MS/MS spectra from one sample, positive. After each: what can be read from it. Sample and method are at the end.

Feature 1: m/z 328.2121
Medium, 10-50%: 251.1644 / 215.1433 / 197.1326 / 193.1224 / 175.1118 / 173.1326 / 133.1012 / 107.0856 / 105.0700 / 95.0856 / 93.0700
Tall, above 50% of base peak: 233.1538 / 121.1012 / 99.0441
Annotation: The ion is C17H30NO5+. Retention time: 8.6 min.
Assigned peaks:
- 93.0700 = C7H9+
- 95.0856 = C7H11+
- 99.0441 = C5H7O2+
- 105.0700 = C8H9+
- 107.0856 = C8H11+
- 173.1326 = C13H17+
- 175.1118 = C12H15O+
- 193.1224 = C12H17O2+
- 197.1326 = C15H17+
- 215.1433 = C15H19O+
- 233.1538 = C15H21O2+
- 251.1644 = C15H23O3+

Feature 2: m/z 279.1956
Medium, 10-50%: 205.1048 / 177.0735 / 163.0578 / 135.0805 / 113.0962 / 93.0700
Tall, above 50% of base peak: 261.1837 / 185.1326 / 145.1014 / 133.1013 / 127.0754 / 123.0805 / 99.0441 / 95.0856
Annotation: The ion is C17H27O3+. Retention time: 8.5 min.
Assigned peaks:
- 93.0700 = C7H9+
- 95.0856 = C7H11+
- 99.0441 = C5H7O2+
- 113.0962 = C7H13O+
- 127.0754 = C7H11O2+
- 135.0805 = C9H11O+
- 145.1014 = C11H13+
- 185.1326 = C14H17+

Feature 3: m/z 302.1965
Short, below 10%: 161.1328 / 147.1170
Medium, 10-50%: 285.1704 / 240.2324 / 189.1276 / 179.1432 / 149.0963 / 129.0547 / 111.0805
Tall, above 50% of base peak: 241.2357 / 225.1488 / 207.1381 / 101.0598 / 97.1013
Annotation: Ion C15H28NO5+, likely [M+NH4]+ of C15H24O5; structure open. Retention time: 8.5 min.
Assigned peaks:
- 97.1013 = C7H13+
- 101.0598 = C5H9O2+
- 111.0805 = C7H11O+
- 129.0547 = C6H9O3+
- 147.1170 = C11H15+
- 149.0963 = C10H13O+
- 161.1328 = C12H17+
- 179.1432 = C12H19O+
- 189.1276 = C13H17O+
- 207.1381 = C13H19O2+
- 225.1488 = C13H21O3+
- 285.1704 = C15H25O5+

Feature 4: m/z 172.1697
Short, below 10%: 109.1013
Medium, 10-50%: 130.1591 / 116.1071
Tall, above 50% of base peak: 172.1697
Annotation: Ion C10H22NO+, likely [M+H]+ of C10H21NO; structure open. Likely class: Carboxylic acids and derivatives. Retention time: 8.5 min.
Assigned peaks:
- 109.1013 = C8H13+
- 116.1071 = C6H14NO+
- 130.1591 = C8H20N+
- 172.1697 = C10H22NO+ (precursor)
Candidates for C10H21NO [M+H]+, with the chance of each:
- 17% N,N-Dibutylacetamide, CCCCN(CCCC)C(C)=O
- 83% something else

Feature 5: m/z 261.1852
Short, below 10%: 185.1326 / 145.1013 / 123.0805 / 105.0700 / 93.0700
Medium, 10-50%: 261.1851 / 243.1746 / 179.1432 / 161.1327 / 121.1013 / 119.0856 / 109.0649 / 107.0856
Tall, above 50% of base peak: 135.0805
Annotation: The ion is C17H25O2+. Possibly an in-source product of scan 2. Retention time: 8.5 min.
Assigned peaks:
- 93.0700 = C7H9+
- 105.0700 = C8H9+
- 107.0856 = C8H11+
- 109.0649 = C7H9O+
- 119.0856 = C9H11+
- 135.0805 = C9H11O+
- 145.1013 = C11H13+
- 161.1327 = C12H17+
- 179.1432 = C12H19O+
- 185.1326 = C14H17+
- 243.1746 = C17H23O+
- 261.1851 = C17H25O2+ (precursor)

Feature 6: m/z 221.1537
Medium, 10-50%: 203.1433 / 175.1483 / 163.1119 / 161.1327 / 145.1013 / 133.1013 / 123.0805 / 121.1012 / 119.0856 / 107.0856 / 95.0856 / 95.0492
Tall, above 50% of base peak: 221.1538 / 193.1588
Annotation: The ion is C14H21O2+. Retention time: 8.6 min.
Assigned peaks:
- 95.0492 = C6H7O+
- 95.0856 = C7H11+
- 107.0856 = C8H11+
- 119.0856 = C9H11+
- 145.1013 = C11H13+
- 161.1327 = C12H17+
- 163.1119 = C11H15O+
- 175.1483 = C13H19+
- 193.1588 = C13H21O+
- 203.1433 = C14H19O+
- 221.1538 = C14H21O2+ (precursor)

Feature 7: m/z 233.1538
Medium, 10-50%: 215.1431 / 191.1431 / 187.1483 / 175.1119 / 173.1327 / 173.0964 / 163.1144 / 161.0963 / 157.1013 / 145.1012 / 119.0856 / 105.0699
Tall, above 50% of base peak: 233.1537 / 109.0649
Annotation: The ion is C15H21O2+. Retention time: 8.6 min.
Assigned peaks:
- 105.0699 = C8H9+
- 109.0649 = C7H9O+
- 119.0856 = C9H11+
- 145.1012 = C11H13+
- 157.1013 = C12H13+
- 161.0963 = C11H13O+
- 173.0964 = C12H13O+
- 173.1327 = C13H17+
- 175.1119 = C12H15O+
- 187.1483 = C14H19+
- 191.1431 = C13H19O+
- 215.1431 = C15H19O+
- 233.1537 = C15H21O2+ (precursor)

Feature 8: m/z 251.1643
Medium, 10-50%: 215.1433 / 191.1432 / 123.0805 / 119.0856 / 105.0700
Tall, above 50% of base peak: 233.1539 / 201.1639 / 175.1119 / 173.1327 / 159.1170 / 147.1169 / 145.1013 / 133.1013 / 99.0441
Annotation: The ion is C15H23O3+. Retention time: 8.5 min.
Assigned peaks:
- 99.0441 = C5H7O2+
- 105.0700 = C8H9+
- 119.0856 = C9H11+
- 145.1013 = C11H13+
- 147.1169 = C11H15+
- 159.1170 = C12H15+
- 173.1327 = C13H17+
- 175.1119 = C12H15O+
- 191.1432 = C13H19O+
- 215.1433 = C15H19O+
- 233.1539 = C15H21O2+

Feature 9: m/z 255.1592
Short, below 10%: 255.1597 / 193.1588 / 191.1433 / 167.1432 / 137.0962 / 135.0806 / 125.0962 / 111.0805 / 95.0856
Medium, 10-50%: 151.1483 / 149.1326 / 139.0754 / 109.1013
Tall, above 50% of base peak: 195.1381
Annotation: The ion is C14H23O4+. Retention time: 8.6 min.
Assigned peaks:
- 95.0856 = C7H11+
- 109.1013 = C8H13+
- 125.0962 = C8H13O+
- 135.0806 = C9H11O+
- 137.0962 = C9H13O+
- 139.0754 = C8H11O2+
- 149.1326 = C11H17+
- 151.1483 = C11H19+
- 167.1432 = C11H19O+
- 191.1433 = C13H19O+
- 193.1588 = C13H21O+
- 195.1381 = C12H19O2+
- 255.1597 = C14H23O4+ (precursor)

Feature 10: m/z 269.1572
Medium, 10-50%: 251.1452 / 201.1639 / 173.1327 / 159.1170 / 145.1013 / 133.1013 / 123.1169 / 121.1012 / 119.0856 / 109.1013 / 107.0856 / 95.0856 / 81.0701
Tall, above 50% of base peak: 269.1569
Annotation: The ion is C15H25O2S+. Retention time: 8.6 min.
Assigned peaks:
- 81.0701 = C6H9+
- 95.0856 = C7H11+
- 107.0856 = C8H11+
- 109.1013 = C8H13+
- 119.0856 = C9H11+
- 123.1169 = C9H15+
- 145.1013 = C11H13+
- 159.1170 = C12H15+
- 173.1327 = C13H17+
- 201.1639 = C15H21+
- 269.1569 = C15H25O2S+ (precursor)

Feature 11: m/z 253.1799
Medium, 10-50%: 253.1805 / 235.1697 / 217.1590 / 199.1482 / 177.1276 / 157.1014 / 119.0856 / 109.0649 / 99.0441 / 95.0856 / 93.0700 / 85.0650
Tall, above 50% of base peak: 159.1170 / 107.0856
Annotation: Ion C15H25O3+, likely [M+H]+ of C15H24O3; structure open. Retention time: 8.6 min.
Assigned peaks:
- 85.0650 = C5H9O+
- 93.0700 = C7H9+
- 95.0856 = C7H11+
- 99.0441 = C5H7O2+
- 107.0856 = C8H11+
- 109.0649 = C7H9O+
- 119.0856 = C9H11+
- 157.1014 = C12H13+
- 159.1170 = C12H15+
- 177.1276 = C12H17O+
- 199.1482 = C15H19+
- 217.1590 = C15H21O+
- 235.1697 = C15H23O2+
- 253.1805 = C15H25O3+ (precursor)

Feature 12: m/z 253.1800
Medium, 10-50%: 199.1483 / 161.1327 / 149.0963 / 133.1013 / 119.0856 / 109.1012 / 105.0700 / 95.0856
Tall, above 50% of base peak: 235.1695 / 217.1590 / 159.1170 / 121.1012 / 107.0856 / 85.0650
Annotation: Ion C15H25O3+, likely [M+H]+ of C15H24O3; structure open. Retention time: 8.5 min.
Assigned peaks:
- 85.0650 = C5H9O+
- 95.0856 = C7H11+
- 105.0700 = C8H9+
- 107.0856 = C8H11+
- 109.1012 = C8H13+
- 119.0856 = C9H11+
- 149.0963 = C10H13O+
- 159.1170 = C12H15+
- 161.1327 = C12H17+
- 199.1483 = C15H19+
- 217.1590 = C15H21O+
- 235.1695 = C15H23O2+

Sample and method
Source given for the study: environmental samples
MS platform: Q Exactive
Study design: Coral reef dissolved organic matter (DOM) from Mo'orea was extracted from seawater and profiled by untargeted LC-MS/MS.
Setting: coral reef, Mo'orea
Material: seawater DOM (PPL extract)
Method: Q Exactive LC-MS/MS, PPL extract
Data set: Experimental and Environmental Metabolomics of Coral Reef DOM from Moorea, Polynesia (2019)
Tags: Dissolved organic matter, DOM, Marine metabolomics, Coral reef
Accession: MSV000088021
